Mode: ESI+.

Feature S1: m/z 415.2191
86.0967  71 <C5H12N+>
116.0708  19 <C5H10NO2+>
127.0866  100 <C6H11N2O+>
132.1022  17 <C6H14NO2+>
141.1020  26 <C7H13N2O+>
143.1185  31 <C7H15N2O+>
155.0817  74 <C7H11N2O2+>
169.0969  16 <C8H13N2O2+>
189.1235  26 <C8H17N2O3+>
213.0871  27 <C9H13N2O4+>
229.1552  30 <C11H21N2O3+ (C7H10N2O4 lost)>
284.1241  51 <C12H18N3O5+ (C6H13NO2 lost)>
344.1833  16
415.2213  33 <precursor>
What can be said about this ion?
Likely formula C18H30N4O7 ([M+H]+, ion C18H31N4O7+). Retention time: 113 s.

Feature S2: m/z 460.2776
86.0966  100 <C5H12N+>
129.0653  9 <C5H9N2O2+>
129.1021  9 <C6H13N2O+>
143.0818  14 <C6H11N2O2+>
187.1445  13 <C9H19N2O2+>
188.1030  13 <C7H14N3O3+>
197.1295  9 <C10H17N2O2+>
198.0876  14 <C8H12N3O3+>
215.1393  10 <C10H19N2O3+>
216.0976  25 <C8H14N3O4+>
245.1864  11 <C12H25N2O3+>
283.1759  10
311.1719  15 <C14H23N4O4+ (C6H15NO3 lost)>
329.1826  16 <C14H25N4O5+ (C6H13NO2 lost)>
Annotation?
Likely formula C20H37N5O7 ([M+H]+, ion C20H38N5O7+). Retention time: 144 s.

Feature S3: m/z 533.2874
86.0967  40 <C5H12N+>
104.0530  31 <C4H10NS+>
115.0867  6 <C5H11N2O+>
120.0810  7 <C8H10N+>
138.0664  8 <C6H8N3O+>
162.0762  6 <C6H12NO4+>
182.0927  7 <C8H12N3O2+>
244.1652  6 <C11H22N3O3+>
271.1227  49
288.1488  27 <C11H22N5O2S+>
419.2440  6 <C17H35N6O4S+ (C4H6N2O2 lost)>
444.2752  7 <C19H38N7O3S+ (C2H3NO3 lost)>
516.2598  44 <C21H38N7O6S+ (NH3 lost)>
533.2869  100 <precursor>
Best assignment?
Likely formula C21H40N8O6S ([M+H]+, ion C21H41N8O6S+). Retention time: 124 s.

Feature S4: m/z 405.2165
86.0966  100 <C5H12N+>
104.0526  4 <C4H10NS+>
115.0866  4 <C5H11N2O+>
127.0867  30 <C6H11N2O+>
150.0581  5 <C5H12NO2S+>
175.0904  24 <C7H15N2OS+>
203.0854  20
203.1395  24 <C9H19N2O3+>
256.1659  7 <C12H22N3O3+ (C5H11NO2S lost)>
263.1426  8 <C11H23N2O3S+ (C6H10N2O2 lost)>
405.2143  11 <precursor>
Identity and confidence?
Likely formula C17H32N4O5S ([M+H]+, ion C17H33N4O5S+). Class: Polypeptides. Retention time: 121 s.

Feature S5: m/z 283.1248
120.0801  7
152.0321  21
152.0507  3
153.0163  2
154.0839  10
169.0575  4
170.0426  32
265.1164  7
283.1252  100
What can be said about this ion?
Unassigned. Retention time: 52 s.

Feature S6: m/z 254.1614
167.1181  9 <C9H15N2O+ (C2H5N3O lost)>
194.1289  18 <C10H16N3O+ (CH4N2O lost)>
195.1129  99 <C10H15N2O2+ (CH5N3 lost)>
237.1348  6 <C11H17N4O2+ (NH3 lost)>
254.1614  100 <precursor>
What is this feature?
Composition C11H20N5O2+; not identified further. Retention time: 32 s.

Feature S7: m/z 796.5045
86.0966  10 <C5H12N+>
112.0870  6 <C5H10N3+>
115.0868  5 <C5H11N2O+>
183.1242  4 <C8H15N4O+>
183.1496  17 <C10H19N2O+>
185.1650  6 <C10H21N2O+>
211.1445  8 <C11H19N2O2+>
322.2235  4
350.2187  15
357.1890  4
421.2578  3
579.3977  3
584.3565  3 <C29H50N3O9+>
796.5048  100 <precursor>
Best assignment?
Likely formula C36H65N11O9 ([M+H]+, ion C36H66N11O9+). Retention time: 146 s.

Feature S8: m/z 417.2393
84.0446  9 <C4H6NO+>
84.0810  40 <C5H10N+>
86.0967  13 <C5H12N+>
102.0550  11 <C4H8NO2+>
129.1023  100 <C6H13N2O+>
144.0655  6 <C6H10NO3+>
147.1129  7 <C6H15N2O2+>
185.0918  14 <C8H13N2O3+>
185.1650  8 <C10H21N2O+>
213.0872  7 <C9H13N2O4+>
215.1389  9 <C10H19N2O3+>
229.1541  8 <C11H21N2O3+ (C12H12O2 lost)>
246.1817  22
417.2366  29 <precursor>
What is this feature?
Formula only (level 4): C23H32N2O5, [M+H]+. Retention time: 64 s.

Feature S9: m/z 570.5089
81.0702  11 <C6H9+>
83.0858  8 <C6H11+>
95.0859  10 <C7H11+>
97.1012  8 <C7H13+>
109.1011  8 <C8H13+>
111.1170  7 <C8H15+>
121.1019  6 <C9H13+>
123.1171  5 <C9H15+>
227.2001  6 <C14H27O2+>
285.2428  8 <C17H33O3+>
299.2585  100 <C18H35O3+>
311.2577  21 <C19H35O3+>
440.3853  4
535.4736  12 <C34H63O4+ (H2O + NH3 lost)>
Which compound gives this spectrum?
Level 3: DG 15:0_16:1 | C34H64O5 | [M+NH4]+. Chain lengths come from the fragments; sn-positions and double-bond positions are open. Retention time: 461 s.

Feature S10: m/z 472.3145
86.0967  91 <C5H12N+>
87.0554  4 <C3H7N2O+>
141.1024  10 <C7H13N2O+>
155.1181  19 <C8H15N2O+>
183.1129  18 <C9H15N2O2+>
200.1395  100 <C9H18N3O2+>
209.1649  5 <C12H21N2O+>
228.1347  53 <C10H18N3O3+>
245.1862  20 <C12H25N2O3+>
341.2189  16 <C16H29N4O4+ (C6H13NO2 lost)>
What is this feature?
Likely formula C22H41N5O6 ([M+H]+, ion C22H42N5O6+). Retention time: 167 s.

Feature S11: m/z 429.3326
90.0551  7 <C3H8NO2+>
95.0857  6 <C7H11+>
97.1012  5 <C7H13+>
113.0711  6 <C5H9N2O+>
115.0873  4 <C5H11N2O+>
159.0770  14 <C6H11N2O3+>
161.0922  9 <C6H13N2O3+>
251.2379  5 <C17H31O+ (C6H14N2O4 lost)>
294.2787  14 <C19H36NO+ (C4H9NO4 lost)>
312.2901  100 <C19H38NO2+ (C4H7NO3 lost)>
340.2855  59 <C20H38NO3+ (C3H7NO2 lost)>
412.3249  4
Best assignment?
Likely formula C23H44N2O5 ([M+H]+, ion C23H45N2O5+). Retention time: 322 s.
Structure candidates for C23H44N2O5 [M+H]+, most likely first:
CCCCCCCCCCCCCCC(O)CC(=O)NC(C)C(=O)NC(C)C(=O)O (in silico): 17%
other: 83%

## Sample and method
Organism or sample type: Bacillus subtilis
Mass spectrometer: Q Exactive
Study: Bacillus-Fungus interaction IV
